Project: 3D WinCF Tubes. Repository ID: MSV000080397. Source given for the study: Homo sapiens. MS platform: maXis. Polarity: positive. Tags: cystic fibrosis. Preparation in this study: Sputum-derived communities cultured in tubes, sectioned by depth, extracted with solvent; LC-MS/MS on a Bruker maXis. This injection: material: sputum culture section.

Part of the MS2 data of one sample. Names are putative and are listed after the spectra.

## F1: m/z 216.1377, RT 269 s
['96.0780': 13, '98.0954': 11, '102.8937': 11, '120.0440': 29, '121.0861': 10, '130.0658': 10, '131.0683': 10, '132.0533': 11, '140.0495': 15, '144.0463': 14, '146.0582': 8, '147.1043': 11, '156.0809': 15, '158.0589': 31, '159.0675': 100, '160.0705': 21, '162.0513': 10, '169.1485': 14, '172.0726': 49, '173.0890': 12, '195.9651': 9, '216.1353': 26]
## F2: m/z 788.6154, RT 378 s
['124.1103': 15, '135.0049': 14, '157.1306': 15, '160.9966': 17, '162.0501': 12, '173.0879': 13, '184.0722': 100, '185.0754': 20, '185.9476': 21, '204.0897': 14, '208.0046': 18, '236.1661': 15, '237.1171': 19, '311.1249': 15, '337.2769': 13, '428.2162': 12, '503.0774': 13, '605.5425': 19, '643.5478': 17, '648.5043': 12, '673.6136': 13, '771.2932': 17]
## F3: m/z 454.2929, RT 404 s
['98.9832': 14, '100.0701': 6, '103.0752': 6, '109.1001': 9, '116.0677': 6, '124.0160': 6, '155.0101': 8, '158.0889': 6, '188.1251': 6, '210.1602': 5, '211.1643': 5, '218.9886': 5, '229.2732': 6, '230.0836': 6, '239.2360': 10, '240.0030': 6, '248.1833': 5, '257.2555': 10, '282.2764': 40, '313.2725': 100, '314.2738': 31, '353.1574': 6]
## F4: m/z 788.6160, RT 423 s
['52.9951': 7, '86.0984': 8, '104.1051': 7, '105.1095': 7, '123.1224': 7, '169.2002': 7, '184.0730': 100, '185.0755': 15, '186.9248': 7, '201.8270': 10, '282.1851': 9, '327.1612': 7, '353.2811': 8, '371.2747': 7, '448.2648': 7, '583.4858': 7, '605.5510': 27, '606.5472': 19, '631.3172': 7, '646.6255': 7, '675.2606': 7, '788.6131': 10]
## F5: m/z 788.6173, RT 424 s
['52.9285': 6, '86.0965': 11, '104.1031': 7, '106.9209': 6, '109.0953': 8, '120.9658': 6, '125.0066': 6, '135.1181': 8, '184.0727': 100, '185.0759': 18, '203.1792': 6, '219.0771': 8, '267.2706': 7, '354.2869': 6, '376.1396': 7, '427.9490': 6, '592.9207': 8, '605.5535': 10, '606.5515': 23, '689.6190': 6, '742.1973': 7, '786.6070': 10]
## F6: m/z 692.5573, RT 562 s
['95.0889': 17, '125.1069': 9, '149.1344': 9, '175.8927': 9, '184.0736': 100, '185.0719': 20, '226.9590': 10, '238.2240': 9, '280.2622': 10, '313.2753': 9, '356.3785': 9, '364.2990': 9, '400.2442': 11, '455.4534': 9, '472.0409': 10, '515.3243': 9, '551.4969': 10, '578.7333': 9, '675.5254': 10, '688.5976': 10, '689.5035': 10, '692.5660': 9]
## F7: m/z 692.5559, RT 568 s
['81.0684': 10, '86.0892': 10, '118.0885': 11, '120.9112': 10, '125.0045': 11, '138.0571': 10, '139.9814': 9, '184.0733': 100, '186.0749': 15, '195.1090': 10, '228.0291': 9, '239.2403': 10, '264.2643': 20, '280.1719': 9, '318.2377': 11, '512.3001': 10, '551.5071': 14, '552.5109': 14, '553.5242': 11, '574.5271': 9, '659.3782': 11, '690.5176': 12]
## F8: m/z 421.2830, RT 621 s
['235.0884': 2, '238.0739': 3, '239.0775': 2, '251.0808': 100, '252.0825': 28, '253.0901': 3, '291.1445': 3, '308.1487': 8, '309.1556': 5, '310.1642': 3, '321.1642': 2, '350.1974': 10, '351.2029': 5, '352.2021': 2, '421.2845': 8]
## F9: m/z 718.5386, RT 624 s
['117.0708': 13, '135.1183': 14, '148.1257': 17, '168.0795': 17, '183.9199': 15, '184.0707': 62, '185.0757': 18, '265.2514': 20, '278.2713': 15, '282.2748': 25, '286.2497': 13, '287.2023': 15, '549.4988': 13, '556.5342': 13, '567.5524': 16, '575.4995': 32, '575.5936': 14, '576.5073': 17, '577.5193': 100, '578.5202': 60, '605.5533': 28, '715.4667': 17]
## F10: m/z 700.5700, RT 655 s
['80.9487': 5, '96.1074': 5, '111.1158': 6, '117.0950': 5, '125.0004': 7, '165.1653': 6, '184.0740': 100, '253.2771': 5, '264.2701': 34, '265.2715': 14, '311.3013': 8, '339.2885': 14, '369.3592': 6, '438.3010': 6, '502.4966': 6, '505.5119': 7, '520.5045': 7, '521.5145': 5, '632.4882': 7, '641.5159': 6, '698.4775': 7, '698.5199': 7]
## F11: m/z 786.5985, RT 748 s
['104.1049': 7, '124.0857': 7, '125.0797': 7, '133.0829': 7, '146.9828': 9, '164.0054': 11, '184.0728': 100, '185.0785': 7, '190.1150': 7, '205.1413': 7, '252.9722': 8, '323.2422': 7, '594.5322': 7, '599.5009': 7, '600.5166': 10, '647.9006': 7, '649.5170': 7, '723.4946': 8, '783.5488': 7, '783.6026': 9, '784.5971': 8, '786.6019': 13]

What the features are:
F1 (216.1377): Ion C14H18NO+, likely [M+H]+ of C14H17NO; structure open. Likely class: Quinolines and derivatives.
Fragment ions: 98.0954 = C6H12N+; 120.0440 = C7H6NO+ (C7H12 lost); 130.0658 = C9H8N+ (C5H10O lost); 146.0582 = C9H8NO+ (C5H10 lost); 156.0809 = C11H10N+ (C3H8O lost); 158.0589 = C10H8NO+ (C4H10 lost); 216.1353 = precursor
Possible structures for C14H17NO [M+H]+ (probability): Pseudane V, CCCCCc1cc(=O)c2ccccc2[nH]1, p=0.18; 2-isopentylquinoline-4-one, CC(C)CCc1cc(=O)c2ccccc2[nH]1, p=0.05; not listed, p=0.77
F2 (788.6154): [M+H]+ of PC 36:1, C44H86NO8P (rule-based lipid annotation).
Fragment ions: 124.1103 = C8H14N+; 428.2162 = C21H35NO6P+
F3 (454.2929): lysophosphatidylethanolamine; LPE 16:0; C21H44NO7P; [M+H]+. Branching and the place of the chain on the backbone are not determined.
Fragment ions: 98.9832 = H4O4P+; 103.0752 = C5H11O2+; 109.1001 = C8H13+; 124.0160 = C2H7NO3P+; 155.0101 = C3H8O5P+; 239.2360 = C16H31O+; 248.1833 = C12H26NO4+; 282.2764 = C18H36NO+; 313.2725 = C19H37O3+
F4 (788.6160): PC 36:1, C44H86NO8P, [M+H]+; phosphatidylcholine by its class-specific fragments. Sum composition; the individual chains are not resolved.
Fragment ions: 282.1851 = C19H24NO+; 583.4858 = C35H68O4P+; 605.5510 = C39H73O4+; 788.6131 = precursor
F5 (788.6173): phosphatidylcholine; PC 36:1; C44H86NO8P; [M+H]+.
Fragment ions: 86.0965 = C5H12N+; 203.1792 = C15H23+; 219.0771 = C9H16O4P+; 605.5535 = C39H73O4+; 606.5515 = C35H77NO4P+; 689.6190 = C41H86O5P+ (C3HNO3 lost)
F6 (692.5573): [M+H]+ of PC O-30:0, C38H78NO7P (rule-based lipid annotation).
Fragment ions: 280.2622 = C18H34NO+; 400.2442 = C17H39NO7P+; 675.5254 = C38H76O7P+ (NH3 lost)
F7 (692.5559): ether phosphatidylcholine; PC O-30:0; C38H78NO7P; [M+H]+.
Fragment ions: 81.0684 = C6H9+; 574.5271 = C34H73NO3P+
F8 (421.2830): Ion C27H37N2O2+, likely [M+H]+ of C27H36N2O2; structure open. Likely class: Anthracenes.
Fragment ions: 251.0808 = C15H11N2O2+; 421.2845 = precursor
Possible structures for C27H36N2O2 [M+H]+ (probability): 1-(2-ethylhexylamino)-4-(pentylamino)anthracene-9,10-dione, CCCCCNc1ccc(NCC(CC)CCCC)c2c1C(=O)c1ccccc1C2=O, p=0.10; CCCCCCCCNc1ccc(NCCCCC)c2c1C(=O)c1ccccc1C2=O (in silico), p=0.09; CCCCC(CC)CNc1ccc(NCCC(C)C)c2c1C(=O)c1ccccc1C2=O, p=0.09; not listed, p=0.72
F9 (718.5386): Ion formula C39H77NO8P+; adduct and structure open. Likely class: Glycerophospholipids.
Fragment ions: 117.0708 = C9H9+; 168.0795 = C12H10N+; 265.2514 = C18H33O+; 549.4988 = C32H70O4P+; 575.4995 = C37H67O4+; 576.5073 = C33H71NO4P+; 577.5193 = C37H69O4+; 578.5202 = C33H73NO4P+
F10 (700.5700): hexosylceramide; HexCer 18:1;O2/16:0; C40H77NO8; [M+H]+.
Fragment ions: 111.1158 = C8H15+; 339.2885 = C21H39O3+; 438.3010 = C21H44NO8+; 502.4966 = C34H64NO+; 520.5045 = C34H66NO2+
F11 (786.5985): Ion formula C44H85NO8P+; adduct and structure open.
Fragment ions: 146.9828 = C4H4O4P+; 205.1413 = C10H21O4+
